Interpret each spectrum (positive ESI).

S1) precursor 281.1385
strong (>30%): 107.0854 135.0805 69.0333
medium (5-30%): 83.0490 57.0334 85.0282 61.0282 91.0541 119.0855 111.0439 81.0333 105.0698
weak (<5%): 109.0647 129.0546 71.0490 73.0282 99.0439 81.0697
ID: Composition C15H21O5+; not identified further. (p = 1.00). Eluted at 552 s.
Peak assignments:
- 57.0334: C3H5O+
- 61.0282: C2H5O2+
- 69.0333: C4H5O+
- 81.0333: C5H5O+
- 83.0490: C5H7O+
- 85.0282: C4H5O2+
- 91.0541: C7H7+
- 105.0698: C8H9+
- 107.0854: C8H11+
- 109.0647: C7H9O+
- 111.0439: C6H7O2+
- 119.0855: C9H11+
- 135.0805: C9H11O+
Ranked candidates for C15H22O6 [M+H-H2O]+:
- 0.27 Cc1ccc(C2OC(CO)C(O)C(C(O)CO)O2)cc1C
- 0.09 Cc1ccc(C2OCC(O)C(C(O)C(O)CO)O2)cc1C
- 0.07 Cc1ccc(C2OCC(O)C(C(O)C(O)CO)O2)c(C)c1
- 0.57 not listed

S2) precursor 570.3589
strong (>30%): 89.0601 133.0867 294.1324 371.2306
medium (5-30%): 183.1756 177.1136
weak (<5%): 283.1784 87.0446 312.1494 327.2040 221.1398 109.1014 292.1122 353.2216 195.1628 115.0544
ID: Not annotated. Eluted at 555 s.

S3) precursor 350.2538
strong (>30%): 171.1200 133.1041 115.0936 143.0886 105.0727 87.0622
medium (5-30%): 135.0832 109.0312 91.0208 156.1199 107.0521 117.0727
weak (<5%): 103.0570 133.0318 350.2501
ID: Unassigned. Eluted at 552 s.

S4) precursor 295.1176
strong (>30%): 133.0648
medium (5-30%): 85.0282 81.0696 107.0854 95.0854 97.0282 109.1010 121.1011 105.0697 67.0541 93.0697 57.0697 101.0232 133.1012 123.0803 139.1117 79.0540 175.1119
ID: Composition C15H19O6+; not identified further. (p = 0.99). Eluted at 552 s.
Peak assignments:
- 57.0697: C4H9+
- 67.0541: C5H7+
- 79.0540: C6H7+
- 81.0696: C6H9+
- 85.0282: C4H5O2+
- 93.0697: C7H9+
- 95.0854: C7H11+
- 97.0282: C5H5O2+
- 101.0232: C4H5O3+
- 105.0697: C8H9+
- 107.0854: C8H11+
- 109.1010: C8H13+
- 121.1011: C9H13+
- 123.0803: C8H11O+
- 133.0648: C9H9O+
- 133.1012: C10H13+
- 139.1117: C9H15O+
- 175.1119: C12H15O+

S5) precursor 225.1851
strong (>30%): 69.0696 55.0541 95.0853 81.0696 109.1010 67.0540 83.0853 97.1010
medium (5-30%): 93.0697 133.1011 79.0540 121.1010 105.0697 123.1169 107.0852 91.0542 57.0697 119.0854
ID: Composition C14H25O2+; not identified further. (p = 1.00). Eluted at 556 s.
Peak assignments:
- 55.0541: C4H7+
- 57.0697: C4H9+
- 67.0540: C5H7+
- 69.0696: C5H9+
- 79.0540: C6H7+
- 81.0696: C6H9+
- 83.0853: C6H11+
- 91.0542: C7H7+
- 93.0697: C7H9+
- 95.0853: C7H11+
- 97.1010: C7H13+
- 105.0697: C8H9+
- 107.0852: C8H11+
- 109.1010: C8H13+
- 119.0854: C9H11+
- 121.1010: C9H13+
- 123.1169: C9H15+

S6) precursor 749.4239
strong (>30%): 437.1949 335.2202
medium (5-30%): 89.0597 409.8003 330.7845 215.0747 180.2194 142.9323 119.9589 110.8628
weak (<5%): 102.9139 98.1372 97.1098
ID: No confident match or formula. Eluted at 552 s.

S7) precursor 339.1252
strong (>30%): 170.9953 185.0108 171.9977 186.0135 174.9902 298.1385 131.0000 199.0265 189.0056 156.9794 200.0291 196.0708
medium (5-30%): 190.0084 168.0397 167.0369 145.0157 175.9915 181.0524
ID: Unknown. Eluted at 553 s.

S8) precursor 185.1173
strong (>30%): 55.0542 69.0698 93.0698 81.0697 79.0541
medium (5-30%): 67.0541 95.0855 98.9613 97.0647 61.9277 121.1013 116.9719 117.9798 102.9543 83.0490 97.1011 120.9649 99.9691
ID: Composition C10H17O3+; not identified further. (p = 1.00). Eluted at 551 s.
Peak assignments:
- 55.0542: C4H7+
- 67.0541: C5H7+
- 69.0698: C5H9+
- 79.0541: C6H7+
- 81.0697: C6H9+
- 83.0490: C5H7O+
- 93.0698: C7H9+
- 95.0855: C7H11+
- 97.0647: C6H9O+
- 97.1011: C7H13+
- 121.1013: C9H13+

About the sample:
Organism or sample type: Amycolatopsis japonicum
Instrument: Orbitrap ID-X
Preparation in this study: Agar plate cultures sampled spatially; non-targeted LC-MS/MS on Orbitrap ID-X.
Sample: setting: agar plate; genotype: EDDS gene deletion mutant
Dataset: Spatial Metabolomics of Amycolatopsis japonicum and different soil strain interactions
